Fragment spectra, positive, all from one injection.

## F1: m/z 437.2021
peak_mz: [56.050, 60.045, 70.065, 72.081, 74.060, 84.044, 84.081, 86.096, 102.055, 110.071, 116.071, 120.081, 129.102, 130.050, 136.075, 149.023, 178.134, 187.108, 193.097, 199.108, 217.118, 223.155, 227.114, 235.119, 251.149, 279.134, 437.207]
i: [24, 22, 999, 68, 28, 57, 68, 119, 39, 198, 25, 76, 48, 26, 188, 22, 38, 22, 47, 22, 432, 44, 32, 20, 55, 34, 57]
ion: [null, null, "C4H8N+", "C4H10N+", null, "C4H6NO+", "C5H10N+", "C5H12N+", null, "C5H8N3+", null, "C8H10N+", "C6H13N2O+", null, "C8H10NO+", null, null, null, "C10H13N2O2+", null, "C9H17N2O4+", "C11H19N4O+", null, null, null, null, "C20H29N4O7+ precursor"]
What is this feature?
Likely formula C20H28N4O7 ([M+H]+, ion C20H29N4O7+). Estimated probability 0.98. Elutes at 89 s.
Possible structures for C20H28N4O7 [M+H]+ (probability): 19% CC(O)C(NC(=O)C1CCCN1C(=O)C(Cc1ccc(O)cc1)NC(=O)CN)C(=O)O (in silico); 81% other

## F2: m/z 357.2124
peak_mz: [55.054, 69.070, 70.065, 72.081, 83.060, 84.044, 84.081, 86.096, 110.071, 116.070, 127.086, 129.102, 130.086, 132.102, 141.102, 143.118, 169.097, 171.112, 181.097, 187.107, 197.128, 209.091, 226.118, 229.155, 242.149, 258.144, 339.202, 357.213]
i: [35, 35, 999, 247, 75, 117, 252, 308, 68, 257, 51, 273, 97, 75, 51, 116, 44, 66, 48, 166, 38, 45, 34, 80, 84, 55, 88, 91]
ion: [null, null, "C4H8N+", "C4H10N+", "C4H7N2+", "C4H6NO+", "C5H10N+", "C5H12N+", "C5H8N3+", "C5H10NO2+", "C6H11N2O+", "C6H13N2O+", "C6H12NO2+", "C6H14NO2+", "C7H13N2O+", "C7H15N2O+", "C8H13N2O2+", "C8H15N2O2+", "C9H13N2O2+", "C8H15N2O3+", null, "C10H13N2O3+", null, "C11H21N2O3+", "C11H20N3O3+", "C11H20N3O4+ loss of C5H9NO", "C16H27N4O4+ loss of H2O", "C16H29N4O5+ precursor"]
Annotation?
Likely formula C16H28N4O5 ([M+H]+, ion C16H29N4O5+). Estimated probability 0.95. Elutes at 76 s.

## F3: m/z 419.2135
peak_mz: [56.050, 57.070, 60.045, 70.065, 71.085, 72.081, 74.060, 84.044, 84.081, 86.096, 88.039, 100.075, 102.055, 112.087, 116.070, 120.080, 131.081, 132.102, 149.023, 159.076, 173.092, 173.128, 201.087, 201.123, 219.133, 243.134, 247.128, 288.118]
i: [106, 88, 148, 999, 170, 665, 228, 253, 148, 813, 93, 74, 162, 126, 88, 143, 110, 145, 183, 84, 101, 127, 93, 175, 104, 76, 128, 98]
ion: ["C3H6N+", "C4H9+", "C2H6NO+", "C4H8N+", "C5H11+", "C4H10N+", "C3H8NO+", "C4H6NO+", "C5H10N+", "C5H12N+", "C3H6NO2+", "C5H10NO+", "C4H8NO2+", "C5H10N3+", "C5H10NO2+", "C8H10N+", "C5H11N2O2+", "C6H14NO2+", "C8H5O3+", "C6H11N2O3+", "C7H13N2O3+", "C8H17N2O2+", "C8H13N2O4+", "C9H17N2O3+", "C9H19N2O4+", "C11H19N2O4+", "C10H19N2O5+", "C11H18N3O6+"]
Identity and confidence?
Likely formula C17H30N4O8 ([M+H]+, ion C17H31N4O8+). Estimated probability 0.94. Elutes at 94 s.

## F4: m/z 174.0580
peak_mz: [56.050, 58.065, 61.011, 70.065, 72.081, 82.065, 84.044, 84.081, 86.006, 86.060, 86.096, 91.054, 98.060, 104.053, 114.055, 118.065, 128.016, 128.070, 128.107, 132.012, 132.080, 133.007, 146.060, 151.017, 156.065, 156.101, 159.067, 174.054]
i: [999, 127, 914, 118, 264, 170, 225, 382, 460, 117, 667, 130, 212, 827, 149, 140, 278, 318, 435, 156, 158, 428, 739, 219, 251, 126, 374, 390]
ion: ["C3H6N+", "C3H8N+", "C2H5S+", "C4H8N+", "C4H10N+", "C5H8N+ loss of C2H4O2S", "C4H6NO+ loss of C3H6OS", "C5H10N+ loss of C2H2O2S", "C3H4NS+ loss of C4H8O2", "C4H8NO+ loss of C3H4OS", "C5H12N+ loss of C2O2S", "C7H7+ loss of H5NO2S", "C5H8NO+ loss of C2H4OS", "C4H10NS+ loss of C3H2O2", "C5H8NO2+ loss of C2H4S", null, "C5H6NOS+ loss of C2H6O", "C6H10NO2+ loss of CH2S", null, "C4H6NO2S+ loss of C3H6", null, null, null, null, null, null, null, null]
Best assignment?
Composition C7H12NO2S+; not identified further. Estimated probability 0.99. Elutes at 89 s.
Possible structures for C7H13NO3S [M+H-H2O]+ (probability): 30% N-acetyl-dl-methionine, CSCCC(NC(C)=O)C(=O)O; 70% other

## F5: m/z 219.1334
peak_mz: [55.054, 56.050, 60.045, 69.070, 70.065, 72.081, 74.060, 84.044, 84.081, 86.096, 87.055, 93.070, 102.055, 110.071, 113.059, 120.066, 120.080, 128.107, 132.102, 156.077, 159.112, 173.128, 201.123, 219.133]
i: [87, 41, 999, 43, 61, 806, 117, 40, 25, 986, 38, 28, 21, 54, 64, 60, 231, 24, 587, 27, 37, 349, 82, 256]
ion: ["C4H7+", "C3H6N+", "C2H6NO+", "C5H9+", "C4H8N+", "C4H10N+", "C3H8NO+", null, null, "C5H12N+", null, null, null, null, "C6H9O2+", "C4H10NO3+ loss of C5H9NO", "C8H10N+ loss of CH9NO4", null, "C6H14NO2+ loss of C3H5NO2", null, null, "C8H17N2O2+ loss of CH2O2", "C9H17N2O3+ loss of H2O", "C9H19N2O4+ precursor"]
What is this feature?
Composition C9H19N2O4+; not identified further. Estimated probability 1.00. Elutes at 64 s.

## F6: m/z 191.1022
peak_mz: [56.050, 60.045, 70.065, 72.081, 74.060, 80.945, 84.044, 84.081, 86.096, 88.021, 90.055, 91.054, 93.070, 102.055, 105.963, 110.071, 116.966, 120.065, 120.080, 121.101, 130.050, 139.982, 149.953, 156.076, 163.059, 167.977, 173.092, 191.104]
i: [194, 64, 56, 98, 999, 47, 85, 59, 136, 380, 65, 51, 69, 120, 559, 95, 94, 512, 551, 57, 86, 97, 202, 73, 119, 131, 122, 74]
ion: ["C3H6N+", "C2H6NO+", "C4H8N+", "C4H10N+", "C3H8NO+", null, "C4H6NO+", "C5H10N+", "C5H12N+", null, "C3H8NO2+", null, null, "C4H8NO2+ loss of C3H7NO2", null, null, null, "C4H10NO3+ loss of C3H5NO", null, null, "C5H8NO3+ loss of C2H7NO", null, null, null, null, null, "C7H13N2O3+ loss of H2O", "C7H15N2O4+ precursor"]
Identity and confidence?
Likely formula C7H14N2O4 ([M+H]+, ion C7H15N2O4+). Estimated probability 0.99. Elutes at 52 s.
Possible structures for C7H14N2O4 [M+H]+ (probability): 46% alanyl-threonine, CC(N)C(=O)NC(C(=O)O)C(C)O; 3% H-thr-ala-oh, CC(NC(=O)C(N)C(C)O)C(=O)O; 51% other

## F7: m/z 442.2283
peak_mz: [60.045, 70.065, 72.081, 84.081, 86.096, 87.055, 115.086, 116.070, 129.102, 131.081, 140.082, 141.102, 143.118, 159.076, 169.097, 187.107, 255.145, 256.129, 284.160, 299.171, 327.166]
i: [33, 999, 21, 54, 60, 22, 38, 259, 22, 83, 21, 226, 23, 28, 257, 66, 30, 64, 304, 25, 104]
ion: [null, "C4H8N+", null, "C5H10N+", "C5H12N+", null, null, "C5H10NO2+", null, "C5H11N2O2+", null, "C7H13N2O+", null, null, "C8H13N2O2+", "C8H15N2O3+", null, "C11H18N3O4+", "C13H22N3O4+", null, "C14H23N4O5+"]
What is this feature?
Likely formula C19H31N5O7 ([M+H]+, ion C19H32N5O7+). Class: Polypeptides. Estimated probability 0.99. Elutes at 64 s.
Possible structures for C19H31N5O7 [M+H]+ (probability): 18% CC(NC(=O)C1CCCN1C(=O)C(C)NC(=O)C(N)CO)C(=O)N1CCCC1C(=O)O (in silico); 82% other

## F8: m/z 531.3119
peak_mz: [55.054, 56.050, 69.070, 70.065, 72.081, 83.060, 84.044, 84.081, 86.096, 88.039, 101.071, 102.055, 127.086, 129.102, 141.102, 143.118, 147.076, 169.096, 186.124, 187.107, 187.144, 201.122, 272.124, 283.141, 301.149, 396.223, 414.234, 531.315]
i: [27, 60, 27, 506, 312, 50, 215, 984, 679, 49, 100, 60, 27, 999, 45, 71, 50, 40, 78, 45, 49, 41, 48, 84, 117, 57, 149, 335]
ion: [null, "C3H6N+", null, "C4H8N+", "C4H10N+", "C4H7N2+", "C4H6NO+", "C5H10N+", "C5H12N+", "C3H6NO2+", "C4H9N2O+", "C4H8NO2+", null, "C6H13N2O+", "C7H13N2O+", "C7H15N2O+", "C5H11N2O3+", "C8H13N2O2+", "C8H16N3O2+", "C8H15N2O3+", "C9H19N2O2+", "C9H17N2O3+", "C11H18N3O5+", null, "C12H21N4O5+", "C18H30N5O5+", "C18H32N5O6+", "C23H43N6O8+ precursor"]
What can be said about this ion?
Likely formula C23H42N6O8 ([M+H]+, ion C23H43N6O8+). Estimated probability 0.94. Elutes at 91 s.

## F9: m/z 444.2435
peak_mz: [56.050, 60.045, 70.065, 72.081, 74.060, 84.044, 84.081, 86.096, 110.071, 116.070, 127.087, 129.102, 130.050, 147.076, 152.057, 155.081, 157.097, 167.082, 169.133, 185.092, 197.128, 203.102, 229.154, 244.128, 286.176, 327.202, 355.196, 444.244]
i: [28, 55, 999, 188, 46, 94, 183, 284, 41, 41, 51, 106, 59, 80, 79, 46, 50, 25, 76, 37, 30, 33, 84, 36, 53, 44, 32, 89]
ion: [null, "C2H6NO+", "C4H8N+", "C4H10N+", "C3H8NO+", "C4H6NO+", "C5H10N+", "C5H12N+", "C5H8N3+", "C5H10NO2+", "C6H11N2O+", "C6H13N2O+", "C5H8NO3+", "C5H11N2O3+", "C5H6N5O+", "C7H11N2O2+", "C7H13N2O2+", null, "C9H17N2O+", null, null, null, "C11H21N2O3+", null, "C13H24N3O4+", "C15H27N4O4+", null, "C19H34N5O7+ precursor"]
Which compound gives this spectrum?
Likely formula C19H33N5O7 ([M+H]+, ion C19H34N5O7+). Estimated probability 0.91. Elutes at 80 s.

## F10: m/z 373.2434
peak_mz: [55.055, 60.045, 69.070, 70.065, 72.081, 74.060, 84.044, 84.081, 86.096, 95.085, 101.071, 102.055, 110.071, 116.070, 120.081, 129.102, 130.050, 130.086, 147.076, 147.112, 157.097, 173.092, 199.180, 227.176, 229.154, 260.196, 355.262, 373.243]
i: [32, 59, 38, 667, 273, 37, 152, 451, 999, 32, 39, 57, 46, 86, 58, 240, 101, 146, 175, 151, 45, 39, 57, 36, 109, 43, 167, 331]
ion: [null, "C2H6NO+", null, "C4H8N+", "C4H10N+", null, "C4H6NO+", "C5H10N+", "C5H12N+", null, null, "C4H8NO2+", "C5H8N3+", "C5H10NO2+", "C8H10N+", "C6H13N2O+", "C5H8NO3+", "C6H12NO2+", "C5H11N2O3+", "C6H15N2O2+", "C7H13N2O2+", null, "C11H23N2O+", null, "C11H21N2O3+", "C12H26N3O3+", null, "C17H33N4O5+ precursor"]
Which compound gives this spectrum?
Likely formula C17H32N4O5 ([M+H]+, ion C17H33N4O5+). Estimated probability 0.90. Elutes at 85 s.

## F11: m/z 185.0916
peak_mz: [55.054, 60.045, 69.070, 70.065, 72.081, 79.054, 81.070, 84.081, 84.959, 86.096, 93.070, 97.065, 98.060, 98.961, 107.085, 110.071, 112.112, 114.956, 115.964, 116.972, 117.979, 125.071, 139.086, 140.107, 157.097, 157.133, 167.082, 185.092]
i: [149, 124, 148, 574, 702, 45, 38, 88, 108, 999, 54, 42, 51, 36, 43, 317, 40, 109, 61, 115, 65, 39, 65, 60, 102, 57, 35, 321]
ion: ["C4H7+", "C2H6NO+", "C5H9+", "C4H8N+", "C4H10N+", "C6H7+", null, "C5H10N+", null, "C5H12N+ loss of C3HNO3", "C7H9+ loss of CH4N2O3", "C6H9O+ loss of C2H4N2O2", "C5H8NO+ loss of C3H5NO2", null, null, null, null, null, null, null, null, null, "C7H11N2O+ loss of CH2O2", null, "C7H13N2O2+ loss of CO", null, null, "C8H13N2O3+ precursor"]
What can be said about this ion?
Composition C8H13N2O3+; not identified further. Estimated probability 0.92. Elutes at 61 s.
Possible structures for C8H12N2O3 [M+H]+ (probability): 17% O=C1NC(CO)C(=O)N2CCCC12; 83% other

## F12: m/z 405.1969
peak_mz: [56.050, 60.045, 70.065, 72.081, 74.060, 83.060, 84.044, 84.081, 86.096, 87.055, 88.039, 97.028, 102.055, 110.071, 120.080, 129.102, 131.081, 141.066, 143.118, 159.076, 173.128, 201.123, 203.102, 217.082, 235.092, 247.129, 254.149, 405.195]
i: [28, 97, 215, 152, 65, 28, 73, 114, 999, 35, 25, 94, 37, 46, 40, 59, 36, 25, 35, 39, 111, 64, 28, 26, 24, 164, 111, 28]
ion: [null, "C2H6NO+", "C4H8N+", "C4H10N+", "C3H8NO+", null, "C4H6NO+", "C5H10N+", "C5H12N+", null, null, "C5H5O2+", null, "C5H8N3+", "C8H10N+", "C6H13N2O+", null, null, null, null, "C8H17N2O2+", "C9H17N2O3+", null, null, null, "C10H19N2O5+", "C12H20N3O3+", "C16H29N4O8+ precursor"]
Identity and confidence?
Likely formula C16H28N4O8 ([M+H]+, ion C16H29N4O8+). Estimated probability 0.93. Elutes at 50 s.

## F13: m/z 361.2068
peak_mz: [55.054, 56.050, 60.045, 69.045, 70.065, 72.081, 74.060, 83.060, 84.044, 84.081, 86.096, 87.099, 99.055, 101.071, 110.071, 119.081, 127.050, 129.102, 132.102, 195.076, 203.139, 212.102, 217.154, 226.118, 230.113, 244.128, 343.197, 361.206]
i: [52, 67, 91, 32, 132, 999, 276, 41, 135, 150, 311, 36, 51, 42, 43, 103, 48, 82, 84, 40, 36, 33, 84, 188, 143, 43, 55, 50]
ion: ["C4H7+", "C3H6N+", "C2H6NO+", null, "C4H8N+", "C4H10N+", "C3H8NO+", "C4H7N2+", "C4H6NO+", "C5H10N+", "C5H12N+", null, "C4H7N2O+", "C4H9N2O+", "C5H8N3+", "C4H11N2O2+", "C5H7N2O2+", "C6H13N2O+", "C6H14NO2+", "C9H11N2O3+", null, null, "C10H21N2O3+", "C10H16N3O3+", "C9H16N3O4+", "C10H18N3O4+", "C15H27N4O5+ loss of H2O", "C15H29N4O6+ precursor"]
Best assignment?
Likely formula C15H28N4O6 ([M+H]+, ion C15H29N4O6+). Estimated probability 0.95. Elutes at 80 s.

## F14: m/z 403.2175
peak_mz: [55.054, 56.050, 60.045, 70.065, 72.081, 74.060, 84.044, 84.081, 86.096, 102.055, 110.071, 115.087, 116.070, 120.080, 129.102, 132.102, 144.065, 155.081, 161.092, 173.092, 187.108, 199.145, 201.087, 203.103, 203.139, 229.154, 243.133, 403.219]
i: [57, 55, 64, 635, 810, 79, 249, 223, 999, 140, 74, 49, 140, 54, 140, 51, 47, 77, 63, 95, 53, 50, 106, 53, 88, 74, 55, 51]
ion: ["C4H7+", "C3H6N+", "C2H6NO+", "C4H8N+", "C4H10N+", "C3H8NO+", "C4H6NO+", "C5H10N+", "C5H12N+", "C4H8NO2+", "C5H8N3+", "C5H11N2O+", "C5H10NO2+", "C8H10N+", "C6H13N2O+", "C6H14NO2+", "C6H10NO3+", "C7H11N2O2+", "C6H13N2O3+", "C7H13N2O3+", "C8H15N2O3+", "C10H19N2O2+", "C8H13N2O4+", "C8H15N2O4+", "C9H19N2O3+", "C11H21N2O3+", "C11H19N2O4+", "C17H31N4O7+ precursor"]
Annotation?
Likely formula C17H30N4O7 ([M+H]+, ion C17H31N4O7+). Class: Polypeptides. Estimated probability 0.97. Elutes at 71 s.

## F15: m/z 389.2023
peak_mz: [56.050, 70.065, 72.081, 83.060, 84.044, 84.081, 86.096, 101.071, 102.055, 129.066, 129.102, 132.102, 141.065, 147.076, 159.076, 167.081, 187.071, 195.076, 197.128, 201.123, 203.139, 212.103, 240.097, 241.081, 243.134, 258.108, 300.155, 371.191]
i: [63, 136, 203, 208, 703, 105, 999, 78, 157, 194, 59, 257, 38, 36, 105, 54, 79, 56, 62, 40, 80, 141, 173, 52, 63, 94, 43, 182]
ion: ["C3H6N+", "C4H8N+", "C4H10N+", "C4H7N2+", "C4H6NO+", "C5H10N+", "C5H12N+", "C4H9N2O+", "C4H8NO2+", "C5H9N2O2+", "C6H13N2O+", "C6H14NO2+", null, null, "C6H11N2O3+", "C8H11N2O2+", "C7H11N2O4+", "C9H11N2O3+", "C10H17N2O2+", null, "C9H19N2O3+", "C9H14N3O3+", "C10H14N3O4+", "C10H13N2O5+", "C11H19N2O4+", "C10H16N3O5+", "C13H22N3O5+ loss of C3H7NO2", "C16H27N4O6+ loss of H2O"]
What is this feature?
Likely formula C16H28N4O7 ([M+H]+, ion C16H29N4O7+). Estimated probability 0.99. Elutes at 76 s.
Possible structures for C16H28N4O7 [M+H]+ (probability): 34% Gln-Glu-Leu, CC(C)CC(NC(=O)C(CCC(=O)O)NC(=O)C(N)CCC(N)=O)C(=O)O; 9% Gln-Glu-Ile, CCC(C)C(NC(=O)C(CCC(=O)O)NC(=O)C(N)CCC(N)=O)C(=O)O; 8% Glu-Gln-Leu, CC(C)CC(NC(=O)C(CCC(N)=O)NC(=O)C(N)CCC(=O)O)C(=O)O; 49% other

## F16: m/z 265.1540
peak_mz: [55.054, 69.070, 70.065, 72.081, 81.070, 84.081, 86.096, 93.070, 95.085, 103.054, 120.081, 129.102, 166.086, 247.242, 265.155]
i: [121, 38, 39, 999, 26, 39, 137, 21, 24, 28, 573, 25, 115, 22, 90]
ion: ["C4H7+", null, "C4H8N+", "C4H10N+", null, "C5H10N+", "C5H12N+", null, null, null, "C8H10N+", null, "C9H12NO2+ loss of C5H9NO", null, "C14H21N2O3+ precursor"]
Annotation?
[M+H]+ of C14H20N2O3. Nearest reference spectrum Valylphenylalanine, CC(C)C(N)C(O)=NC(Cc1ccccc1)C(=O)O; the fit is partial, so an isomer is as likely. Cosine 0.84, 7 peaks. Elutes at 79 s.

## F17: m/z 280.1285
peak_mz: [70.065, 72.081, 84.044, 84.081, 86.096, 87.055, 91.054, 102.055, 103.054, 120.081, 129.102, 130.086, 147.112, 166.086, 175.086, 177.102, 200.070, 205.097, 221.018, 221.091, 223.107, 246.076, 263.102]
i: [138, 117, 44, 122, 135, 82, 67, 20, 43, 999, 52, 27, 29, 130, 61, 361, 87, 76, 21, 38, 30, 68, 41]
ion: ["C4H8N+", "C4H10N+", "C4H6NO+", "C5H10N+", "C5H12N+", "C3H7N2O+", "C7H7+", null, "C8H7+", "C8H10N+", "C6H13N2O+", null, null, "C9H12NO2+", "C10H11N2O+", "C10H13N2O+", "C12H10NO2+ loss of CH8N2O2", "C11H13N2O2+ loss of C2H5NO2", null, null, null, null, "C13H15N2O4+ loss of NH3"]
Identity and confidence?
Likely formula C13H17N3O4 ([M+H]+, ion C13H18N3O4+). Class: Carboxylic acids and derivatives. Estimated probability 0.96. Elutes at 61 s.
Possible structures for C13H17N3O4 [M+H]+ (probability): 16% Gly-Phe-Gly, NCC(=O)NC(Cc1ccccc1)C(=O)NCC(=O)O; 7% Gly-Gly-Phe, NCC(=O)NCC(=O)NC(Cc1ccccc1)C(=O)O; 6% Phe-Gly-Gly, NC(Cc1ccccc1)C(=O)NCC(=O)NCC(=O)O; 71% other

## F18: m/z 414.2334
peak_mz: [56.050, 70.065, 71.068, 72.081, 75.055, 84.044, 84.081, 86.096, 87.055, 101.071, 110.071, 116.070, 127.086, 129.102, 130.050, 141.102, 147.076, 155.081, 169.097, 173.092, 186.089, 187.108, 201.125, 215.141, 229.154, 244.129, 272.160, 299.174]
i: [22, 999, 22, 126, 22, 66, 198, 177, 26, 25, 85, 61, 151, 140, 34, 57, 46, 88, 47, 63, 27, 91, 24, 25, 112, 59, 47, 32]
ion: [null, "C4H8N+", null, "C4H10N+", null, "C4H6NO+", "C5H10N+", "C5H12N+", null, null, "C5H8N3+", "C5H10NO2+", "C6H11N2O+", "C6H13N2O+", null, "C7H13N2O+", "C5H11N2O3+", "C7H11N2O2+", "C8H13N2O2+", "C7H13N2O3+", null, "C8H15N2O3+", null, null, "C11H21N2O3+", "C10H18N3O4+", "C12H22N3O4+", null]
Identity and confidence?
Likely formula C18H31N5O6 ([M+H]+, ion C18H32N5O6+). Estimated probability 0.95. Elutes at 74 s.

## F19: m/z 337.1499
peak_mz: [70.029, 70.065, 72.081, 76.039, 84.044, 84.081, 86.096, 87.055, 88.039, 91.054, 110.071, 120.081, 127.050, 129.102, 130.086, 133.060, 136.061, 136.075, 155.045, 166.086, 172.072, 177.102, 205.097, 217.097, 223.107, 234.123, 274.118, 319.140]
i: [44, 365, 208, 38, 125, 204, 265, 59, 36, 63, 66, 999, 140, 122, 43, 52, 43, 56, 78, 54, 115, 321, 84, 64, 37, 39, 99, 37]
ion: ["C3H4NO+", "C4H8N+", "C4H10N+", null, "C4H6NO+", "C5H10N+", "C5H12N+", "C3H7N2O+", null, "C7H7+", "C5H8N3+", "C8H10N+", "C5H7N2O2+", "C6H13N2O+", "C6H12NO2+", "C4H9N2O3+", null, "C8H10NO+", "C6H7N2O3+", "C9H12NO2+", "C6H10N3O3+", "C10H13N2O+", "C11H13N2O2+", "C12H13N2O2+", null, null, "C14H16N3O3+ loss of CH5NO2", null]
Which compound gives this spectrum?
Likely formula C15H20N4O5 ([M+H]+, ion C15H21N4O5+). Class: Polypeptides. Estimated probability 0.95. Elutes at 55 s.
Possible structures for C15H20N4O5 [M+H]+ (probability): 51% NCC(=O)NC(Cc1ccccc1)C(=O)NCC(=O)NCC(=O)O; 49% other

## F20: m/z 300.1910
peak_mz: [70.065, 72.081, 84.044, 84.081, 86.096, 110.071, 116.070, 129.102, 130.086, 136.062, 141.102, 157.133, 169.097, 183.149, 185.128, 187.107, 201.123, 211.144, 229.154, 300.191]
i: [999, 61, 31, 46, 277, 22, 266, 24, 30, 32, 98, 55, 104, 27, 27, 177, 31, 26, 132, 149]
ion: ["C4H8N+", "C4H10N+", "C4H6NO+", "C5H10N+", "C5H12N+", null, "C5H10NO2+", "C6H13N2O+", null, null, "C7H13N2O+", null, "C8H13N2O2+", "C10H19N2O+", null, "C8H15N2O3+", null, "C11H19N2O2+ loss of C3H7NO2", "C11H21N2O3+ loss of C3H5NO", "C14H26N3O4+ precursor"]
Best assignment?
Level 3: related to the [M+H]+ ion of diprotin A, CCC(C)C(N)C(=O)N1CCCC1C(=O)NC(C(=O)O)C(C)CC, with -C3H6 (-42.0470 Da). Formula C14H25N3O4, [M+H]+. The link is tentative. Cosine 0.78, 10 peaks. Elutes at 90 s.

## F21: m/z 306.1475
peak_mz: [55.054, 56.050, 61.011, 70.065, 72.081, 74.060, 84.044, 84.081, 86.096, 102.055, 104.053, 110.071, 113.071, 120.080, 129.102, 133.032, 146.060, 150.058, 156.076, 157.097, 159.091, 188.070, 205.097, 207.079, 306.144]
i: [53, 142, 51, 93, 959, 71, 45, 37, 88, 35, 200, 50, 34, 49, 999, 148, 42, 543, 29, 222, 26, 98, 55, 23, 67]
ion: ["C4H7+", "C3H6N+", "C2H5S+", "C4H8N+", "C4H10N+", "C3H8NO+", "C4H6NO+", null, "C5H12N+", null, "C4H10NS+", "C5H8N3+", null, "C8H10N+", "C6H13N2O+", "C5H9O2S+", "C9H8NO+", "C5H12NO2S+", null, "C7H13N2O2+", null, null, "C11H13N2O2+", null, "C12H24N3O4S+ precursor"]
Best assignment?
Likely formula C12H23N3O4S ([M+H]+, ion C12H24N3O4S+). Estimated probability 1.00. Elutes at 74 s.
Possible structures for C12H23N3O4S [M+H]+ (probability): 23% Val-Gly-Met, CSCCC(NC(=O)CNC(=O)C(N)C(C)C)C(=O)O; 10% Gly-Val-Met, CSCCC(NC(=O)C(NC(=O)CN)C(C)C)C(=O)O; 67% other

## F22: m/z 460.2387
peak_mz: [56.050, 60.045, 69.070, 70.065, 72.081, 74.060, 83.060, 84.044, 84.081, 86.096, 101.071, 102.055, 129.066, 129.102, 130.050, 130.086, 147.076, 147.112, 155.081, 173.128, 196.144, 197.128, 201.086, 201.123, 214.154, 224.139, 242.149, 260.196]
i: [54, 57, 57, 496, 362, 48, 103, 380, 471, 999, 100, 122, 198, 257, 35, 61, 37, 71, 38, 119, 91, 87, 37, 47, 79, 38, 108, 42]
ion: ["C3H6N+", "C2H6NO+", "C5H9+", "C4H8N+", "C4H10N+", "C3H8NO+", "C4H7N2+", "C4H6NO+", "C5H10N+", "C5H12N+", "C4H9N2O+", "C4H8NO2+", "C5H9N2O2+", "C6H13N2O+", null, "C6H12NO2+", null, "C6H15N2O2+", null, "C8H17N2O2+", "C10H18N3O+", "C10H17N2O2+", null, "C9H17N2O3+", "C10H20N3O2+", null, "C11H20N3O3+", "C12H26N3O3+"]
Identity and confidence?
Likely formula C19H33N5O8 ([M+H]+, ion C19H34N5O8+). Estimated probability 0.93. Elutes at 86 s.

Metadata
Organism: Mus musculus
MS platform: Q Exactive
Preparation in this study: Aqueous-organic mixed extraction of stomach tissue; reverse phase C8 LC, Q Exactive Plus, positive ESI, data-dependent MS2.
Material: stomach tissue
Method: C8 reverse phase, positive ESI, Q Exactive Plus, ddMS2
Stomach position: left
Health: Chagas disease (infected)
Time: 89 days
Study: Mice GIMap Stomach Positive
